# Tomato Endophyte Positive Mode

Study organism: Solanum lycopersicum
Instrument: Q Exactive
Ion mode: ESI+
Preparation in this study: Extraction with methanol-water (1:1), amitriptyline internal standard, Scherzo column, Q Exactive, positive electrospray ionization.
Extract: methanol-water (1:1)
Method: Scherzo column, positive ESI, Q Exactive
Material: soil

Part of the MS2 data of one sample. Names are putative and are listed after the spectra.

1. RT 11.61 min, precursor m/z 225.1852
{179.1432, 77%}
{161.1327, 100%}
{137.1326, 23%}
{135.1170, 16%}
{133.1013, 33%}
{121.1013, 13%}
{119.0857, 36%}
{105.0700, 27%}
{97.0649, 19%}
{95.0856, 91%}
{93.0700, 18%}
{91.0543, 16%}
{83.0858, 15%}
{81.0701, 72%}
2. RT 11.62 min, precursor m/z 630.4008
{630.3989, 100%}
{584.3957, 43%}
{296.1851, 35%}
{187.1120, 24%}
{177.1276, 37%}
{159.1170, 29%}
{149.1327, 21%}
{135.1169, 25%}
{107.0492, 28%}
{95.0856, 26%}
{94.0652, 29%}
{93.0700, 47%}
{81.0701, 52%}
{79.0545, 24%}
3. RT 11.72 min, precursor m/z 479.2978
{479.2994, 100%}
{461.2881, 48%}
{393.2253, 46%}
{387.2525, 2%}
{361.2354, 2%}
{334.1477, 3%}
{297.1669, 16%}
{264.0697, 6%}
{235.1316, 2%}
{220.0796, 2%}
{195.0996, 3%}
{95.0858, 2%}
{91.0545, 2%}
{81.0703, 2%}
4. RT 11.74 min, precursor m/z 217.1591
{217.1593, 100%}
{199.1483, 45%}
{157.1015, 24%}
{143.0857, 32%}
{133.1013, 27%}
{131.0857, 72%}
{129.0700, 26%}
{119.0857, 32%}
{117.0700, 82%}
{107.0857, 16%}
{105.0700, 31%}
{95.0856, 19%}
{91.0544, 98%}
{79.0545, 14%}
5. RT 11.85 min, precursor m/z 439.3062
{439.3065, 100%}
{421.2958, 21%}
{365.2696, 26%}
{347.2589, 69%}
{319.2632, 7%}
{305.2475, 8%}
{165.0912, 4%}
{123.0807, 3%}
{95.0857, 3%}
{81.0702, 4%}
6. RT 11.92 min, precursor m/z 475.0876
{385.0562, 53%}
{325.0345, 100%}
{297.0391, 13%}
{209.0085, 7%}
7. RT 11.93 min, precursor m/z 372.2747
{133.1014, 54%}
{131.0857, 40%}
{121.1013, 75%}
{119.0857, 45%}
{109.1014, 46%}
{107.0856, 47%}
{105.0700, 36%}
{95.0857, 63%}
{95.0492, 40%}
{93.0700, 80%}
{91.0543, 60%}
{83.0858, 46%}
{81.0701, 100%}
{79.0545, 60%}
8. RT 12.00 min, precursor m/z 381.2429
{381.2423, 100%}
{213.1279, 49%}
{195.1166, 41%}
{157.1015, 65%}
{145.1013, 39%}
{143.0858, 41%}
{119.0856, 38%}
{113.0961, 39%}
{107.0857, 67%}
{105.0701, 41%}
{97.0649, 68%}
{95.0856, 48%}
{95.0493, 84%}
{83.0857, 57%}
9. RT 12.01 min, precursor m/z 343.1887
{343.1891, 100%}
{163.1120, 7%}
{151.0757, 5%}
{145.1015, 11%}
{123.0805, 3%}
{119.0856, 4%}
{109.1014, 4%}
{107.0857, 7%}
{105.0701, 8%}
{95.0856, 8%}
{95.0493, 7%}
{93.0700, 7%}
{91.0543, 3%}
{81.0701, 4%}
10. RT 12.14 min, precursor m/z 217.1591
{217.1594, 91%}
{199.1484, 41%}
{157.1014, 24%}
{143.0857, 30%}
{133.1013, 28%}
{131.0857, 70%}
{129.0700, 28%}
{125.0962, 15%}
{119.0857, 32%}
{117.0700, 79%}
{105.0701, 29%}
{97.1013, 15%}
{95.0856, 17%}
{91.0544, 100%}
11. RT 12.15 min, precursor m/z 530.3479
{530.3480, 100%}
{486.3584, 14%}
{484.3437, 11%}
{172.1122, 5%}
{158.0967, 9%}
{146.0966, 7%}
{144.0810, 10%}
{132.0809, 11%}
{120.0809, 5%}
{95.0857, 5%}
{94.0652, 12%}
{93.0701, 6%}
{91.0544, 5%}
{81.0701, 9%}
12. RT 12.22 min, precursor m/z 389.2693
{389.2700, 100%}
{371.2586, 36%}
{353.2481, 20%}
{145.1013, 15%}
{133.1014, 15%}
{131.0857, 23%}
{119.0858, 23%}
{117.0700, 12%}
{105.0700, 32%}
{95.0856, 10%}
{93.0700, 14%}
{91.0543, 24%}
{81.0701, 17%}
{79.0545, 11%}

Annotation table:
1 (225.1852): Ion formula C14H25O2+; adduct and structure open. Confidence 1.00.
Peak formulas, by exact mass: 81.0701: C6H9+; 83.0858: C6H11+; 91.0543: C7H7+; 93.0700: C7H9+; 95.0856: C7H11+; 97.0649: C6H9O+; 105.0700: C8H9+; 119.0857: C9H11+; 121.1013: C9H13+; 135.1170: C10H15+ (loss of C4H10O2); 137.1326: C10H17+ (loss of C4H8O2); 161.1327: C12H17+ (loss of C2H8O2); 179.1432: C12H19O+ (loss of C2H6O)
2 (630.4008): Best ion formula, uncertain: C36H56NO8+. Confidence 0.76.
Peak formulas, by exact mass: 79.0545: C6H7+; 81.0701: C6H9+; 93.0700: C7H9+; 94.0652: C6H8N+; 95.0856: C7H11+; 107.0492: C7H7O+; 135.1169: C10H15+; 149.1327: C11H17+; 159.1170: C12H15+; 177.1276: C12H17O+; 187.1120: C13H15O+; 296.1851: C16H26NO4+; 584.3957: C35H54NO6+ (loss of CH2O2); 630.3989: C36H56NO8+ (precursor)
3 (479.2978): Likely formula C25H44O7 ([M+Na]+, ion C25H44NaO7+). Confidence 0.94.
Peak formulas, by exact mass: 81.0703: C6H9+; 91.0545: C7H7+; 95.0858: C7H11+; 195.0996: C9H16NaO3+; 235.1316: C12H20NaO3+; 297.1669: C14H26NaO5+; 361.2354: C20H34NaO4+; 393.2253: C20H34NaO6+ (loss of C5H10O); 461.2881: C25H42NaO6+ (loss of H2O); 479.2994: C25H44NaO7+ (precursor)
4 (217.1591): Ion formula C15H21O+; adduct and structure open. Confidence 1.00.
Peak formulas, by exact mass: 79.0545: C6H7+; 91.0544: C7H7+; 95.0856: C7H11+; 105.0700: C8H9+; 107.0857: C8H11+; 117.0700: C9H9+; 119.0857: C9H11+ (loss of C6H10O); 129.0700: C10H9+ (loss of C5H12O); 131.0857: C10H11+ (loss of C5H10O); 133.1013: C10H13+ (loss of C5H8O); 143.0857: C11H11+ (loss of C4H10O); 157.1015: C12H13+ (loss of C3H8O); 199.1483: C15H19+ (loss of H2O); 217.1593: C15H21O+ (precursor)
5 (439.3062): Ion formula C25H43O6+; adduct and structure open. Confidence 0.99.
Peak formulas, by exact mass: 81.0702: C6H9+; 95.0857: C7H11+; 123.0807: C8H11O+; 165.0912: C10H13O2+; 305.2475: C20H33O2+; 319.2632: C21H35O2+; 347.2589: C22H35O3+ (loss of C3H8O3); 365.2696: C22H37O4+ (loss of C3H6O2); 421.2958: C25H41O5+ (loss of H2O); 439.3065: C25H43O6+ (precursor)
6 (475.0876): Ion formula C22H19O12+; adduct and structure open. Confidence 0.97.
Peak formulas, by exact mass: 209.0085: C9H5O6+; 297.0391: C16H9O6+; 325.0345: C17H9O7+; 385.0562: C19H13O9+ (loss of C3H6O3)
7 (372.2747): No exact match. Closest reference: MG 18:3 ([M+NH4]+ 370.2952), shifted by +1.9793 (+O -CH2). That gives C20H34O5 ([M+NH4]+). The link is tentative.
Peak formulas, by exact mass: 79.0545: C6H7+; 81.0701: C6H9+; 83.0858: C6H11+; 91.0543: C7H7+; 93.0700: C7H9+; 95.0492: C6H7O+; 95.0857: C7H11+; 105.0700: C8H9+; 107.0856: C8H11+; 109.1014: C8H13+; 119.0857: C9H11+; 121.1013: C9H13+; 131.0857: C10H11+; 133.1014: C10H13+
8 (381.2429): Ion formula C25H33O3+; adduct and structure open.
Peak formulas, by exact mass: 83.0857: C6H11+; 95.0493: C6H7O+; 95.0856: C7H11+; 97.0649: C6H9O+; 105.0701: C8H9+; 107.0857: C8H11+; 113.0961: C7H13O+; 119.0856: C9H11+; 143.0858: C11H11+; 145.1013: C11H13+; 157.1015: C12H13+; 195.1166: C15H15+; 213.1279: C15H17O+; 381.2423: C25H33O3+ (precursor)
9 (343.1887): Ion formula C19H28NaO4+; adduct and structure open. This ion alone may not settle the call. Confidence 0.95.
Peak formulas, by exact mass: 81.0701: C6H9+; 91.0543: C7H7+; 93.0700: C7H9+; 95.0493: C6H7O+; 95.0856: C7H11+; 105.0701: C8H9+; 107.0857: C8H11+; 109.1014: C8H13+; 119.0856: C9H11+; 123.0805: C8H11O+; 145.1015: C11H13+; 151.0757: C9H11O2+; 163.1120: C11H15O+; 343.1891: C19H28NaO4+ (precursor)
10 (217.1591): Ion formula C15H21O+; adduct and structure open. Confidence 1.00.
Peak formulas, by exact mass: 91.0544: C7H7+; 95.0856: C7H11+; 97.1013: C7H13+; 105.0701: C8H9+; 117.0700: C9H9+; 119.0857: C9H11+ (loss of C6H10O); 125.0962: C8H13O+ (loss of C7H8); 129.0700: C10H9+ (loss of C5H12O); 131.0857: C10H11+ (loss of C5H10O); 133.1013: C10H13+ (loss of C5H8O); 143.0857: C11H11+ (loss of C4H10O); 157.1014: C12H13+ (loss of C3H8O); 199.1484: C15H19+ (loss of H2O); 217.1594: C15H21O+ (precursor)
11 (530.3479): Best ion formula, uncertain: C31H48NO6+.
Peak formulas, by exact mass: 81.0701: C6H9+; 91.0544: C7H7+; 93.0701: C7H9+; 94.0652: C6H8N+; 95.0857: C7H11+; 120.0809: C8H10N+; 132.0809: C9H10N+; 144.0810: C10H10N+; 146.0966: C10H12N+; 158.0967: C11H12N+; 172.1122: C12H14N+; 484.3437: C30H46NO4+ (loss of CH2O2); 486.3584: C30H48NO4+ (loss of CO2); 530.3480: C31H48NO6+ (precursor)
12 (389.2693): Level 3: related to the [M+H-H2O]+ ion of Gitoxigenin, CC12CCC(O)CC1CCC1C2CCC2(C)C(C3=CC(=O)OC3)C(O)CC12O, with +CH4 (+16.0313 Da). Ion formula C24H37O4+. The formula is firmer than the structure.
Peak formulas, by exact mass: 79.0545: C6H7+; 81.0701: C6H9+; 91.0543: C7H7+; 93.0700: C7H9+; 95.0856: C7H11+; 105.0700: C8H9+; 117.0700: C9H9+; 119.0858: C9H11+; 131.0857: C10H11+; 133.1014: C10H13+; 145.1013: C11H13+; 353.2481: C24H33O2+ (loss of 2 H2O); 371.2586: C24H35O3+ (loss of H2O); 389.2700: C24H37O4+ (precursor)
